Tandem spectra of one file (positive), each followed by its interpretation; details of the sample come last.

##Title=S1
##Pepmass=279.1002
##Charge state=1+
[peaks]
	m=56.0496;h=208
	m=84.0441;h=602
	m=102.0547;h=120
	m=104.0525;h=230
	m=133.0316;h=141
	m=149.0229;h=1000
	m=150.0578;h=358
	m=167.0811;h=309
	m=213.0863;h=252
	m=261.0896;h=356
The ion is C10H19N2O5S+. Likely class: Carboxylic acids and derivatives. tR 76 s.
Assigned peaks: 56.0496: C3H6N+ | 84.0441: C4H6NO+ (C6H13NO4S lost) | 102.0547: C4H8NO2+ (C6H11NO3S lost) | 104.0525: C4H10NS+ (C6H9NO5 lost) | 133.0316: C5H9O2S+ (C5H10N2O3 lost) | 149.0229: C8H5O3+ (C2H14N2O2S lost) | 150.0578: C5H12NO2S+ (C5H7NO3 lost) | 167.0811: C8H11N2O2+ (C2H8O3S lost) | 213.0863: C9H13N2O4+ (CH6OS lost) | 261.0896: C10H17N2O4S+ (H2O lost)

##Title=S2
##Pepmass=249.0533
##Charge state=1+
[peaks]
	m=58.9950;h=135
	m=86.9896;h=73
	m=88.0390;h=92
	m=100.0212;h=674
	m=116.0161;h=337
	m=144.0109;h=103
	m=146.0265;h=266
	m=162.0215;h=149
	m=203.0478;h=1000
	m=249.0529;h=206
Ion C8H13N2O5S+, likely [M+H]+ of C8H12N2O5S; structure open. Likely class: Carboxylic acids and derivatives. tR 77 s.
Assigned peaks: 58.9950: C2H3S+ (C6H10N2O5 lost) | 86.9896: C3H3OS+ (C5H10N2O4 lost) | 88.0390: C3H6NO2+ (C5H7NO3S lost) | 100.0212: C4H6NS+ (C4H7NO5 lost) | 116.0161: C4H6NOS+ (C4H7NO4 lost) | 144.0109: C5H6NO2S+ (C3H7NO3 lost) | 146.0265: C5H8NO2S+ (C3H5NO3 lost) | 162.0215: C5H8NO3S+ (C3H5NO2 lost) | 203.0478: C7H11N2O3S+ (CH2O2 lost) | 249.0529: C8H13N2O5S+ precursor
Possible structures for C8H12N2O5S [M+H]+ (probability): CC1(C(=O)O)NC(C(=O)NCC(=O)O)CS1 (in silico), p=17% | O=C(O)CNC(=O)C1CSCC(C(=O)O)N1 (in silico), p=3% | not listed, p=80%

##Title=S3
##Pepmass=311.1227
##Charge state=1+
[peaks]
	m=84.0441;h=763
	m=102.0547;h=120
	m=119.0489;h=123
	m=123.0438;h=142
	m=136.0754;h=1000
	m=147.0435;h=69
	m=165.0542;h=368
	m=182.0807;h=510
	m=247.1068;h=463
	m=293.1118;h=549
alpha-Glutamyl-Tyrosine, C14H18N2O6, [M+H]+, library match (level 2). SMILES NC(CCC(=O)O)C(=O)NC(Cc1ccc(O)cc1)C(=O)O No standard was run, so an isomer is possible. tR 75 s.
Assigned peaks: 84.0441: C4H6NO+ | 102.0547: C4H8NO2+ | 136.0754: C8H10NO+ tyrosine immonium | 165.0542: C9H9O3+ (C5H10N2O3 lost) | 182.0807: C9H12NO3+ (C5H7NO3 lost) | 247.1068: C13H15N2O3+ (CH2O2 + H2O lost) | 293.1118: C14H17N2O5+ (H2O lost)

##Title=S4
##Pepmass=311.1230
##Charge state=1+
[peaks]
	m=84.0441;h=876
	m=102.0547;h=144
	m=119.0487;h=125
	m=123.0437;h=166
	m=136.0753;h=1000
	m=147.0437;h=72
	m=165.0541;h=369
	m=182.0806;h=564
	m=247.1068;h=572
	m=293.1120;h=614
C14H18N2O6, seen as [M+H]+. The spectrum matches alpha-Glutamyl-Tyrosine, NC(CCC(=O)O)C(=O)NC(Cc1ccc(O)cc1)C(=O)O (MSI level 2). tR 78 s.
Assigned peaks: 84.0441: C4H6NO+ | 102.0547: C4H8NO2+ | 136.0753: C8H10NO+ tyrosine immonium | 165.0541: C9H9O3+ (C5H10N2O3 lost) | 182.0806: C9H12NO3+ (C5H7NO3 lost) | 247.1068: C13H15N2O3+ (CH2O2 + H2O lost) | 293.1120: C14H17N2O5+ (H2O lost)

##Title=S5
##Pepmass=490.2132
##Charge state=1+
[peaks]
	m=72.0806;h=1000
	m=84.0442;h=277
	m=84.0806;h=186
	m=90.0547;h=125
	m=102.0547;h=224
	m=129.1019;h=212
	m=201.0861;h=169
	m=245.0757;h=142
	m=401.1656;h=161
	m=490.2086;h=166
Ion C19H32N5O10+, likely [M+H]+ of C19H31N5O10; structure open. tR 80 s.
Assigned peaks: 72.0806: C4H10N+ | 84.0442: C4H6NO+ | 84.0806: C5H10N+ | 90.0547: C3H8NO2+ | 102.0547: C4H8NO2+ | 129.1019: C6H13N2O+ | 201.0861: C8H13N2O4+ | 245.0757: C9H13N2O6+ | 401.1656: C16H25N4O8+ (C3H7NO2 lost) | 490.2086: C19H32N5O10+ precursor
Possible structures for C19H31N5O10 [M+H]+ (probability): CC(NC(=O)C(CCC(=O)O)NC(=O)C(CC(=O)O)NC(=O)CNC(=O)C(N)C(C)C)C(=O)O (in silico), p=21% | not listed, p=79%

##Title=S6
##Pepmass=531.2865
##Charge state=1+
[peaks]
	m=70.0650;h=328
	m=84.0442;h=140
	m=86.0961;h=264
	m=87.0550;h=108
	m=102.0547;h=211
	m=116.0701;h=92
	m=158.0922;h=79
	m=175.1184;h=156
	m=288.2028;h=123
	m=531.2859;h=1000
Ion C21H39N8O8+, likely [M+H]+ of C21H38N8O8; structure open. Likely class: Polypeptides. tR 77 s.
Assigned peaks: 70.0650: C4H8N+ | 84.0442: C4H6NO+ | 86.0961: C5H12N+ | 87.0550: C3H7N2O+ | 102.0547: C4H8NO2+ | 116.0701: C5H10NO2+ | 158.0922: C6H12N3O2+ | 175.1184: C6H15N4O2+ | 288.2028: C12H26N5O3+ | 531.2859: C21H39N8O8+ precursor
Possible structures for C21H38N8O8 [M+H]+ (probability): CC(C)CC(NC(=O)C(CCC(=O)O)NC(=O)C(N)CC(N)=O)C(=O)NC(CCCNC(=N)N)C(=O)O (in silico), p=15% | CCC(C)C(NC(=O)C(CCC(=O)O)NC(=O)C(N)CC(N)=O)C(=O)NC(CCCNC(=N)N)C(=O)O (in silico), p=5% | not listed, p=80%

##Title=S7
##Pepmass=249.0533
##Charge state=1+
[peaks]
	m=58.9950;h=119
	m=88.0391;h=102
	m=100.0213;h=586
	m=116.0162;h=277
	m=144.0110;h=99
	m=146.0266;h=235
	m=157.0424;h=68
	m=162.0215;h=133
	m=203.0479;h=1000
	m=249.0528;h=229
Ion C8H13N2O5S+, likely [M+H]+ of C8H12N2O5S; structure open. Likely class: Carboxylic acids and derivatives. tR 74 s.
Assigned peaks: 58.9950: C2H3S+ (C6H10N2O5 lost) | 88.0391: C3H6NO2+ (C5H7NO3S lost) | 100.0213: C4H6NS+ (C4H7NO5 lost) | 116.0162: C4H6NOS+ (C4H7NO4 lost) | 144.0110: C5H6NO2S+ (C3H7NO3 lost) | 146.0266: C5H8NO2S+ (C3H5NO3 lost) | 157.0424: C6H9N2OS+ (C2H4O4 lost) | 162.0215: C5H8NO3S+ (C3H5NO2 lost) | 203.0479: C7H11N2O3S+ (CH2O2 lost) | 249.0528: C8H13N2O5S+ precursor
Possible structures for C8H12N2O5S [M+H]+ (probability): CC1(C(=O)O)NC(C(=O)NCC(=O)O)CS1 (in silico), p=17% | O=C(O)CNC(=O)C1CSCC(C(=O)O)N1 (in silico), p=3% | not listed, p=80%

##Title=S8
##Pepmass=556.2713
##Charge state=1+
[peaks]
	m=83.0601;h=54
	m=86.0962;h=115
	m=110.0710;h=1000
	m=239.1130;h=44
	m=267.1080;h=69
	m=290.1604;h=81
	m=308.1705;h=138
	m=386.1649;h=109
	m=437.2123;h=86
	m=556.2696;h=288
Ion C23H38N7O9+, likely [M+H]+ of C23H37N7O9; structure open. Likely class: Polypeptides. tR 73 s.
Assigned peaks: 83.0601: C4H7N2+ | 86.0962: C5H12N+ | 110.0710: C5H8N3+ | 239.1130: C10H15N4O3+ | 267.1080: C11H15N4O4+ | 290.1604: C14H20N5O2+ | 386.1649: C15H24N5O7+ (C8H14N2O2 lost) | 437.2123: C19H29N6O6+ (C4H9NO3 lost) | 556.2696: C23H38N7O9+ precursor

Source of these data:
Species: Homo sapiens
Instrument: Q Exactive
Clinical group: cystic fibrosis
Treatment: before Trikafta
Dataset: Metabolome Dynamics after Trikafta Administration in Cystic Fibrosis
